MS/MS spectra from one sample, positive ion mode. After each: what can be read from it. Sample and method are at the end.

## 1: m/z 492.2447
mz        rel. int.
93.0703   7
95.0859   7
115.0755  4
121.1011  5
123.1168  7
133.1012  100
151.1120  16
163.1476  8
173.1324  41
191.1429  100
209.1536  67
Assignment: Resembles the [M+NH4]+ spectrum of Salvionoside B (CC1=CC(=O)CC(C)(C)C1C=CC(C)OC1OC(CO)C(O)C(O)C1OC1OCC(O)(CO)C1O, m/z 520.2752); the precursor differs by -C2H4. That gives C22H34O11 ([M+NH4]+). Treat the relationship as a lead only. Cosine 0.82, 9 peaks. Retention 292 s.
Peak formulas, by exact mass: 93.0703 C7H9+; 121.1011 C9H13+; 133.1012 C10H13+; 163.1476 C12H19+; 173.1324 C13H17+; 191.1429 C13H19O+; 209.1536 C13H21O2+

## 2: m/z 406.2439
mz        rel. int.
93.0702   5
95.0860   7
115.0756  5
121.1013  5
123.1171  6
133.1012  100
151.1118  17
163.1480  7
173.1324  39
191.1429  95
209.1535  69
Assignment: Ion C19H36NO8+, likely [M+NH4]+ of C19H32O8; structure open. Retention 275 s.
Possible structures for C19H32O8 [M+NH4]+ (probability): CC(=O)CCC1=C(C)C(OC2OC(CO)C(O)C(O)C2O)C(O)CC1(C)C 0.06; Icariside B8, CC(=O)CCC1=C(C)C(O)C(OC2OC(CO)C(O)C(O)C2O)CC1(C)C 0.06; CC(=O)CCC1C(C)=CC(OC2OC(CO)C(O)C(O)C2O)C(O)C1(C)C 0.03; something else 0.85
Peak formulas, by exact mass: 93.0702 C7H9+; 95.0860 C7H11+; 115.0756 C6H11O2+; 121.1013 C9H13+; 123.1171 C9H15+; 133.1012 C10H13+; 151.1118 C10H15O+; 163.1480 C12H19+; 173.1324 C13H17+; 191.1429 C13H19O+; 209.1535 C13H21O2+ (C6H15NO6 lost)

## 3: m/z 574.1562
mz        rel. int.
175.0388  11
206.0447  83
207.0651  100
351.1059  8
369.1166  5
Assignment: Ion C27H28NO13+, likely [M+H]+ of C27H27NO13; structure open. Retention 287 s.
Peak formulas, by exact mass: 175.0388 C10H7O3+; 206.0447 C10H8NO4+; 207.0651 C11H11O4+; 369.1166 C17H21O9+

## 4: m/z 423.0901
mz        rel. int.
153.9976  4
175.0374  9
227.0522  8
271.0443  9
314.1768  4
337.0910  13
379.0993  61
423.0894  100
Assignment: Ion C17H20NaO11+, likely [M+Na]+ of C17H20O11; structure open. Retention 285 s.
Possible structures for C17H20O11 [M+Na]+ (probability): COC(=O)c1ccccc1OC1OC(COC(=O)CC(=O)O)C(O)C(O)C1O (in silico) 0.21; something else 0.79
Peak formulas, by exact mass: 175.0374 C8H8NaO3+; 227.0522 C8H12NaO6+ (C9H8O5 lost); 271.0443 C11H11O8+ (C6H9NaO3 lost); 379.0993 C16H20NaO9+ (CO2 lost); 423.0894 C17H20NaO11+ (precursor)

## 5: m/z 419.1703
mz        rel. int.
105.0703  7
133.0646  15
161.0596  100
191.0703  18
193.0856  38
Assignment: Ion formula C22H27O8+; adduct and structure open. Retention 250 s.
Possible structures (probability): COc1cc(C(O)C(CO)Oc2c(OC)cc(C=CCO)cc2OC)cc(OC)c1O as [M+H-H2O]+ 0.09; syringaresinol, COc1cc(C2OCC3C(c4cc(OC)c(O)c(OC)c4)OCC23)cc(OC)c1O as [M+H]+ 0.06; something else 0.85
Peak formulas, by exact mass: 105.0703 C8H9+; 133.0646 C9H9O+; 161.0596 C10H9O2+; 191.0703 C11H11O3+; 193.0856 C11H13O3+

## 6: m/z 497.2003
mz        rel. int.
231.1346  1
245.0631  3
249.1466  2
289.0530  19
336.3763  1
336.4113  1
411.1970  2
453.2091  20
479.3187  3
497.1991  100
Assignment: Ion C22H34NaO11+, likely [M+Na]+ of C22H34O11; structure open. Retention 292 s.
Peak formulas, by exact mass: 231.1346 C13H20NaO2+; 245.0631 C8H14NaO7+; 249.1466 C13H22NaO3+; 289.0530 C9H14NaO9+; 453.2091 C21H34NaO9+ (CO2 lost); 497.1991 C22H34NaO11+ (precursor)

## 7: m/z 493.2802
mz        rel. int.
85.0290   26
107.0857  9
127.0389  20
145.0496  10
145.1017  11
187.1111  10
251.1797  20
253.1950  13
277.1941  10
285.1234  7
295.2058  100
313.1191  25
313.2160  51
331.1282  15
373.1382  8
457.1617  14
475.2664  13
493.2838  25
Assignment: Ion formula C27H41O8+; adduct and structure open. Likely class: Steroids and steroid derivatives. Retention 259 s.
Peak formulas, by exact mass: 85.0290 C4H5O2+; 107.0857 C8H11+; 127.0389 C6H7O3+; 145.0496 C6H9O4+; 145.1017 C11H13+; 187.1111 C13H15O+; 251.1797 C19H23+; 253.1950 C19H25+; 295.2058 C21H27O+ (C6H14O7 lost); 313.2160 C21H29O2+ (C6H12O6 lost); 493.2838 C27H41O8+ (precursor)

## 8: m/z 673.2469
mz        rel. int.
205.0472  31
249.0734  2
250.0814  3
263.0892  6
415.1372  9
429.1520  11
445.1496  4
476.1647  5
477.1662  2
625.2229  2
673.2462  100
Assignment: Ion C32H42NaO14+, likely [M+Na]+ of C32H42O14; structure open. Retention 277 s.
Possible structures for C32H42O14 [M+Na]+ (probability): COc1cc(C(O)C(CO)Oc2c(OC)cc(C(O)C(CO)Oc3c(OC)cc(CC(O)CO)cc3OC)cc2OC)ccc1O 0.34; COc1cc(C(O)C(CO)Oc2c(OC)cc(C(O)C(CO)Oc3c(OC)cc(C(C)O)cc3OC)cc2OC)cc(OC)c1O (in silico) 0.05; something else 0.61
Peak formulas, by exact mass: 205.0472 C9H10NaO4+; 249.0734 C11H14NaO5+; 250.0814 C11H15NaO5+•; 263.0892 C12H16NaO5+; 429.1520 C21H26NaO8+; 476.1647 C22H29NaO10+•; 625.2229 C31H38NaO12+ (CH4O2 lost); 673.2462 C32H42NaO14+ (precursor)

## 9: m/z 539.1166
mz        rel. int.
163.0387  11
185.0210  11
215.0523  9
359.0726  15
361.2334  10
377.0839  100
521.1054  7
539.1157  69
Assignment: Neutral formula C25H24O12 ([M+Na]+); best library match Isochlorogenic acid A, SMILES O=C(C=Cc1ccc(O)c(O)c1)OC1CC(O)(C(=O)O)CC(OC(=O)C=Cc2ccc(O)c(O)c2)C1O. Retention 293 s.
Peak formulas, by exact mass: 163.0387 C9H7O3+ caffeoyl acylium; 185.0210 C9H6NaO3+; 215.0523 C7H12NaO6+; 359.0726 C16H16NaO8+ (C9H8O4 lost); 377.0839 C16H18NaO9+ (C9H6O3 lost); 521.1054 C25H22NaO11+ (H2O lost); 539.1157 C25H24NaO12+ (precursor)

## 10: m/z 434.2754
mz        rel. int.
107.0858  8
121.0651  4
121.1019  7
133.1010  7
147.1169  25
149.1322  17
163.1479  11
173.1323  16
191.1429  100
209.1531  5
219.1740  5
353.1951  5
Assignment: Ion C21H40NO8+, likely [M+NH4]+ of C21H36O8; structure open. Likely class: Prenol lipids. Retention 267 s.
Possible structures for C21H36O8 [M+NH4]+ (probability): COC1OC(COC2(C)CCCC(C)(C)C2(O)C=CC(C)=O)C(OC)C(O)C1O 0.07; CCOC(C)C=CC1=C(C)C(O)C(OC2OC(CO)C(O)C(O)C2O)CC1(C)C (in silico) 0.05; something else 0.88
Peak formulas, by exact mass: 107.0858 C8H11+; 121.0651 C8H9O+; 121.1019 C9H13+; 133.1010 C10H13+; 147.1169 C11H15+; 149.1322 C11H17+; 163.1479 C12H19+; 173.1323 C13H17+; 191.1429 C13H19O+; 209.1531 C13H21O2+; 219.1740 C15H23O+; 353.1951 C19H29O6+ (C2H11NO2 lost)

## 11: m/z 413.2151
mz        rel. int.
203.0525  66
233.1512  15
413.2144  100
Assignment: Ion formula C19H34NaO8+; adduct and structure open. Retention 266 s.
Peak formulas, by exact mass: 203.0525 C6H12NaO6+; 233.1512 C13H22NaO2+ (C6H12O6 lost); 413.2144 C19H34NaO8+ (precursor)

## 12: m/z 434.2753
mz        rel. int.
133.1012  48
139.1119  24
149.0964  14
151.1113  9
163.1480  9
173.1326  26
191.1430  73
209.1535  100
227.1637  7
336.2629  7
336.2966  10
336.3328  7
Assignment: Ion C21H40NO8+, likely [M+NH4]+ of C21H36O8; structure open. Retention 251 s.
Peak formulas, by exact mass: 133.1012 C10H13+; 139.1119 C9H15O+; 149.0964 C10H13O+; 151.1113 C10H15O+; 163.1480 C12H19+; 173.1326 C13H17+; 191.1430 C13H19O+; 209.1535 C13H21O2+; 227.1637 C13H23O3+

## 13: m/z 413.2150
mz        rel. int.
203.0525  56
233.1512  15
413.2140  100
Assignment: Ion formula C19H34NaO8+; adduct and structure open. Retention 266 s.
Peak formulas, by exact mass: 203.0525 C6H12NaO6+; 233.1512 C13H22NaO2+ (C6H12O6 lost); 413.2140 C19H34NaO8+ (precursor)

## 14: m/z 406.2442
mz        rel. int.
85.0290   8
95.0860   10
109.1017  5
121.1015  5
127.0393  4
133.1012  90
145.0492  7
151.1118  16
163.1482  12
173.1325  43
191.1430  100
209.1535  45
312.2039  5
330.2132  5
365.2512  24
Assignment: Ion C19H36NO8+, likely [M+NH4]+ of C19H32O8; structure open. Retention 261 s.
Possible structures for C19H32O8 [M+NH4]+ (probability): CC(=O)CCC1=C(C)C(OC2OC(CO)C(O)C(O)C2O)C(O)CC1(C)C 0.06; Icariside B8, CC(=O)CCC1=C(C)C(O)C(OC2OC(CO)C(O)C(O)C2O)CC1(C)C 0.06; CC(=O)CCC1C(C)=CC(OC2OC(CO)C(O)C(O)C2O)C(O)C1(C)C 0.03; something else 0.85
Peak formulas, by exact mass: 85.0290 C4H5O2+; 95.0860 C7H11+; 109.1017 C8H13+; 121.1015 C9H13+; 127.0393 C6H7O3+; 133.1012 C10H13+; 145.0492 C6H9O4+; 151.1118 C10H15O+; 163.1482 C12H19+; 173.1325 C13H17+; 191.1430 C13H19O+; 209.1535 C13H21O2+ (C6H15NO6 lost)

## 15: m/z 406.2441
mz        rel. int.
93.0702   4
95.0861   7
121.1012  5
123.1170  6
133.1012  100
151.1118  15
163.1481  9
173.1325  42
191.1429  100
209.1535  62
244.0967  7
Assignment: Ion C19H36NO8+, likely [M+NH4]+ of C19H32O8; structure open. Retention 270 s.
Possible structures for C19H32O8 [M+NH4]+ (probability): CC(=O)CCC1=C(C)C(OC2OC(CO)C(O)C(O)C2O)C(O)CC1(C)C 0.06; Icariside B8, CC(=O)CCC1=C(C)C(O)C(OC2OC(CO)C(O)C(O)C2O)CC1(C)C 0.06; CC(=O)CCC1C(C)=CC(OC2OC(CO)C(O)C(O)C2O)C(O)C1(C)C 0.03; something else 0.85
Peak formulas, by exact mass: 93.0702 C7H9+; 95.0861 C7H11+; 121.1012 C9H13+; 123.1170 C9H15+; 133.1012 C10H13+; 151.1118 C10H15O+; 163.1481 C12H19+; 173.1325 C13H17+; 191.1429 C13H19O+; 209.1535 C13H21O2+ (C6H15NO6 lost)

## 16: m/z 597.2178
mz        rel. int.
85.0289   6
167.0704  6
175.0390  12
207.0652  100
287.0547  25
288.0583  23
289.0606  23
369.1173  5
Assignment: Ion C28H37O14+, likely [M+H]+ of C28H36O14; structure open. Retention 271 s.
Peak formulas, by exact mass: 85.0289 C4H5O2+; 167.0704 C9H11O3+; 175.0390 C10H7O3+; 207.0652 C11H11O4+; 287.0547 C15H11O6+; 369.1173 C17H21O9+

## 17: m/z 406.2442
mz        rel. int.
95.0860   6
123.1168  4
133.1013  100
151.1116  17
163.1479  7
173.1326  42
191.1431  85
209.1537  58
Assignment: Ion C19H36NO8+, likely [M+NH4]+ of C19H32O8; structure open. Retention 272 s.
Possible structures for C19H32O8 [M+NH4]+ (probability): CC(=O)CCC1=C(C)C(OC2OC(CO)C(O)C(O)C2O)C(O)CC1(C)C 0.20; something else 0.80
Peak formulas, by exact mass: 95.0860 C7H11+; 123.1168 C9H15+; 133.1013 C10H13+; 151.1116 C10H15O+; 163.1479 C12H19+; 173.1326 C13H17+; 191.1431 C13H19O+; 209.1537 C13H21O2+ (C6H15NO6 lost)

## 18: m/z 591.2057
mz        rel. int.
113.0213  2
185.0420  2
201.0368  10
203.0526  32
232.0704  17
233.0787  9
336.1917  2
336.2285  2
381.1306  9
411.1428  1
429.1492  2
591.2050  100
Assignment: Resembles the [M+Na]+ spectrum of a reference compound (COc1ccc(C(OC2OC(CO)C(O)C(O)C2O)C(CO)Oc2ccc(C=CCO)cc2OC)cc1O, m/z 561.1942); the precursor differs by +CH2O. So [M+Na]+ of C27H36O13. The formula is firmer than the structure. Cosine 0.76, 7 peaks. Retention 257 s.
Peak formulas, by exact mass: 113.0213 C3H6NaO3+; 185.0420 C6H10NaO5+; 201.0368 C6H10NaO6+; 203.0526 C6H12NaO6+; 232.0704 C11H13NaO4+•; 381.1306 C20H22NaO6+; 411.1428 C21H24NaO7+ (C6H12O6 lost); 591.2050 C27H36NaO13+ (precursor)

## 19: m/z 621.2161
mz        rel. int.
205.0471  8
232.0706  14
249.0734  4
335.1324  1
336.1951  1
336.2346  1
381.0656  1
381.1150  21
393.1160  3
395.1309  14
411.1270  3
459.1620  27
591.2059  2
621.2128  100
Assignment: Ion C28H38NaO14+, likely [M+Na]+ of C28H38O14; structure open. Retention 249 s.
Possible structures for C28H38O14 [M+Na]+ (probability): COc1cc(C=CCO)cc(OC)c1OC(CO)C(O)c1cc(OC)c(OC2OC(CO)C(O)C(O)C2O)c(OC)c1 0.44; COc1cc(C(O)C(COC2OC(CO)C(O)C(O)C2O)Oc2c(OC)cc(CC=CO)cc2OC)cc(OC)c1O 0.04; COc1cc(OC(CO)C(O)c2cc(OC)c(OC3OC(CO)C(O)C(O)C3O)c(OC)c2)c(OC)cc1C=CCO 0.04; something else 0.48
Peak formulas, by exact mass: 205.0471 C9H10NaO4+; 232.0706 C11H13NaO4+•; 249.0734 C11H14NaO5+; 381.1150 C16H22NaO9+; 393.1160 C17H22NaO9+; 395.1309 C17H24NaO9+; 459.1620 C22H28NaO9+ (C6H10O5 lost); 591.2059 C27H36NaO13+ (CH2O lost); 621.2128 C28H38NaO14+ (precursor)

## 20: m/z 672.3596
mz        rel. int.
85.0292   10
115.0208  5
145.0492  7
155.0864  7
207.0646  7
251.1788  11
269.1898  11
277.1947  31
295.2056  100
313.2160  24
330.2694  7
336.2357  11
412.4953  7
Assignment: Ion C33H54NO13+, likely [M+NH4]+ of C33H50O13; structure open. Retention 275 s.
Peak formulas, by exact mass: 85.0292 C4H5O2+; 145.0492 C6H9O4+; 155.0864 C12H11+; 207.0646 C11H11O4+; 251.1788 C19H23+; 269.1898 C19H25O+; 277.1947 C21H25+; 295.2056 C21H27O+; 313.2160 C21H29O2+

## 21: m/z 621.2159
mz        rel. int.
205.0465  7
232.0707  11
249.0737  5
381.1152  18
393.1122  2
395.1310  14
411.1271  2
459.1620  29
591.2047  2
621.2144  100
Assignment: Ion C28H38NaO14+, likely [M+Na]+ of C28H38O14; structure open. Retention 251 s.
Possible structures for C28H38O14 [M+Na]+ (probability): COc1cc(C=CCO)cc(OC)c1OC(CO)C(O)c1cc(OC)c(OC2OC(CO)C(O)C(O)C2O)c(OC)c1 0.44; COc1cc(C(O)C(COC2OC(CO)C(O)C(O)C2O)Oc2c(OC)cc(CC=CO)cc2OC)cc(OC)c1O 0.04; COc1cc(OC(CO)C(O)c2cc(OC)c(OC3OC(CO)C(O)C(O)C3O)c(OC)c2)c(OC)cc1C=CCO 0.04; something else 0.48
Peak formulas, by exact mass: 205.0465 C9H10NaO4+; 232.0707 C11H13NaO4+•; 249.0737 C11H14NaO5+; 381.1152 C16H22NaO9+; 395.1310 C17H24NaO9+; 459.1620 C22H28NaO9+ (C6H10O5 lost); 591.2047 C27H36NaO13+ (CH2O lost); 621.2144 C28H38NaO14+ (precursor)

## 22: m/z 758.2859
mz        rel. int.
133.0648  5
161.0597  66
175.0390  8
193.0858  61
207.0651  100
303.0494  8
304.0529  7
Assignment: Ion C34H48NO18+, likely [M+NH4]+ of C34H44O18; structure open. Retention 263 s.
Peak formulas, by exact mass: 133.0648 C9H9O+; 161.0597 C10H9O2+; 175.0390 C10H7O3+; 193.0858 C11H13O3+; 207.0651 C11H11O4+; 303.0494 C15H11O7+

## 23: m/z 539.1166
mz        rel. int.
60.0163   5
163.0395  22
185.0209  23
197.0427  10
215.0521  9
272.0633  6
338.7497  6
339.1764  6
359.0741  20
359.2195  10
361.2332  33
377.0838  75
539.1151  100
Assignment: [M+Na]+ of C25H24O12: Isochlorogenic acid A, O=C(C=Cc1ccc(O)c(O)c1)OC1CC(O)(C(=O)O)CC(OC(=O)C=Cc2ccc(O)c(O)c2)C1O, or an isomer much like it. Likely class: Organooxygen compounds. Retention 284 s.
Possible structures for C25H24O12 [M+Na]+ (probability): Isochlorogenic acid A, O=C(C=Cc1ccc(O)c(O)c1)OC1CC(O)(C(=O)O)CC(OC(=O)C=Cc2ccc(O)c(O)c2)C1O 0.36; 3,4-di-O-caffeoylquinic acid, O=C(C=Cc1ccc(O)c(O)c1)OC1CC(O)(C(=O)O)CC(O)C1OC(=O)C=Cc1ccc(O)c(O)c1 0.10; Cynarin, O=C(C=Cc1ccc(O)c(O)c1)OC1CC(OC(=O)C=Cc2ccc(O)c(O)c2)(C(=O)O)CC(O)C1O 0.08; 1,4-Dicaffeoylquinic acid, O=C(C=Cc1ccc(O)c(O)c1)OC1C(O)CC(OC(=O)C=Cc2ccc(O)c(O)c2)(C(=O)O)CC1O 0.04; something else 0.42
Peak formulas, by exact mass: 163.0395 C9H7O3+; 185.0209 C9H6NaO3+; 197.0427 C7H10NaO5+; 215.0521 C7H12NaO6+; 359.0741 C16H16NaO8+ (C9H8O4 lost); 377.0838 C16H18NaO9+ (C9H6O3 lost); 539.1151 C25H24NaO12+ (precursor)

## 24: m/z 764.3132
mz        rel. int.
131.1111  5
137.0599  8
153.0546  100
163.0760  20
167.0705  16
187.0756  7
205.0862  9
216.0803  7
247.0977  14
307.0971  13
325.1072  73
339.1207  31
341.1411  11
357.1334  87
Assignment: Ion C37H50NO16+, likely [M+NH4]+ of C37H46O16; structure open. Retention 291 s.
Possible structures for C37H46O16 [M+NH4]+ (probability): COc1cc(C(O)C(CO)Oc2c(OC)cc(C3Oc4c(OC)cc(C=CCO)cc4C3COC3OC(CO)C(O)C(O)C3O)cc2OC)ccc1O 0.12; COc1cc(C(O)C(CO)Oc2c(OC)cc(C3Oc4c(OC)cc(C=CCO)cc4C3CO)cc2OC)ccc1OC1OC(CO)C(O)C(O)C1O (in silico) 0.03; something else 0.85
Peak formulas, by exact mass: 137.0599 C8H9O2+; 153.0546 C8H9O3+; 163.0760 C10H11O2+; 167.0705 C9H11O3+; 187.0756 C12H11O2+; 205.0862 C12H13O3+; 216.0803 C16H10N+; 247.0977 C14H15O4+; 307.0971 C19H15O4+; 325.1072 C19H17O5+; 341.1411 C23H19NO2+•; 357.1334 C20H21O6+

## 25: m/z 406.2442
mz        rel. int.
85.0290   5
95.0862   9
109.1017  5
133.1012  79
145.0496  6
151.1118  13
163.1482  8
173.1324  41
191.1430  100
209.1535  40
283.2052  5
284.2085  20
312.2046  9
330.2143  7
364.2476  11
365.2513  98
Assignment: Ion C19H36NO8+, likely [M+NH4]+ of C19H32O8; structure open. Retention 253 s.
Possible structures for C19H32O8 [M+NH4]+ (probability): CC(=O)CCC1=C(C)C(OC2OC(CO)C(O)C(O)C2O)C(O)CC1(C)C 0.06; Icariside B8, CC(=O)CCC1=C(C)C(O)C(OC2OC(CO)C(O)C(O)C2O)CC1(C)C 0.06; CC(=O)CCC1C(C)=CC(OC2OC(CO)C(O)C(O)C2O)C(O)C1(C)C 0.03; something else 0.85
Peak formulas, by exact mass: 85.0290 C4H5O2+; 95.0862 C7H11+; 109.1017 C8H13+; 133.1012 C10H13+; 145.0496 C6H9O4+; 151.1118 C10H15O+; 163.1482 C12H19+; 173.1324 C13H17+; 191.1430 C13H19O+; 209.1535 C13H21O2+ (C6H15NO6 lost)

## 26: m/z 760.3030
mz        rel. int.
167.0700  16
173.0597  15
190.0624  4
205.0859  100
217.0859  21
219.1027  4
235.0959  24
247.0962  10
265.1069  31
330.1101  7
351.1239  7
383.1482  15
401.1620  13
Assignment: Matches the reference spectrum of Eleutheroside E. Formula C34H46O18, ion [M+NH4]+, structure COc1cc(C2OCC3C(c4cc(OC)c(OC5OC(CO)C(O)C(O)C5O)c(OC)c4)OCC23)cc(OC)c1OC1OC(CO)C(O)C(O)C1O. No standard was run, so an isomer is possible. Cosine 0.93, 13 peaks. Retention 240 s.
Peak formulas, by exact mass: 167.0700 C9H11O3+; 173.0597 C11H9O2+; 205.0859 C12H13O3+; 217.0859 C13H13O3+; 219.1027 C13H15O3+; 235.0959 C13H15O4+; 247.0962 C14H15O4+; 265.1069 C14H17O5+; 351.1239 C21H19O5+; 383.1482 C22H23O6+

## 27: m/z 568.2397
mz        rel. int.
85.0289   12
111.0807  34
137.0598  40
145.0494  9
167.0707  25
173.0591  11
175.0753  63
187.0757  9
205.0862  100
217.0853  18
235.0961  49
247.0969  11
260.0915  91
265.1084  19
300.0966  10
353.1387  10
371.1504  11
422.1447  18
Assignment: Ion formula C27H38NO12+; adduct and structure open. Retention 284 s.
Peak formulas, by exact mass: 85.0289 C4H5O2+; 111.0807 C7H11O+; 137.0598 C8H9O2+; 145.0494 C6H9O4+; 167.0707 C9H11O3+; 173.0591 C11H9O2+; 175.0753 C11H11O2+; 187.0757 C12H11O2+; 205.0862 C12H13O3+; 217.0853 C13H13O3+; 235.0961 C13H15O4+; 247.0969 C14H15O4+; 260.0915 C14H14NO4+; 265.1084 C14H17O5+; 371.1504 C21H23O6+ (C6H15NO6 lost); 422.1447 C20H24NO9+ (C7H14O3 lost)

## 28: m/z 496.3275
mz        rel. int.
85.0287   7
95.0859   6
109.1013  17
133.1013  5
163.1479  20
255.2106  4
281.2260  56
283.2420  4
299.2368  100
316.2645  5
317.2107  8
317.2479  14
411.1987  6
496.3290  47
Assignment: Ion formula C27H46NO7+; adduct and structure open. Likely class: Steroids and steroid derivatives. Retention 248 s.
Peak formulas, by exact mass: 85.0287 C4H5O2+; 95.0859 C7H11+; 109.1013 C8H13+; 133.1013 C10H13+; 163.1479 C12H19+; 255.2106 C19H27+; 283.2420 C21H31+; 299.2368 C21H31O+ (C6H15NO6 lost); 316.2645 C21H34NO+ (C6H12O6 lost); 317.2107 C20H29O3+ (C7H17NO4 lost); 317.2479 C21H33O2+ (C6H13NO5 lost); 496.3290 C27H46NO7+ (precursor)

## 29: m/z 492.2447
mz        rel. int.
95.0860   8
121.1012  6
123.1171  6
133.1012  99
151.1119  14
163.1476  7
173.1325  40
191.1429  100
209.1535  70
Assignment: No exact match. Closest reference: Salvionoside B, CC1=CC(=O)CC(C)(C)C1C=CC(C)OC1OC(CO)C(O)C(O)C1OC1OCC(O)(CO)C1O ([M+NH4]+ 520.2752), shifted by -28.0313 (-C2H4). Likely C22H34O11, observed as [M+NH4]+. The formula is firmer than the structure. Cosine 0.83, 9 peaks. Retention 292 s.
Peak formulas, by exact mass: 121.1012 C9H13+; 133.1012 C10H13+; 163.1476 C12H19+; 173.1325 C13H17+; 191.1429 C13H19O+; 209.1535 C13H21O2+

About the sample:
Sample origin: Pachypodium succulentum
MS platform: Orbitrap Fusion
Setting: botanical garden, adult live plants
Material: leaf
Title: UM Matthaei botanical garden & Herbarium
Keywords: Plant peptides
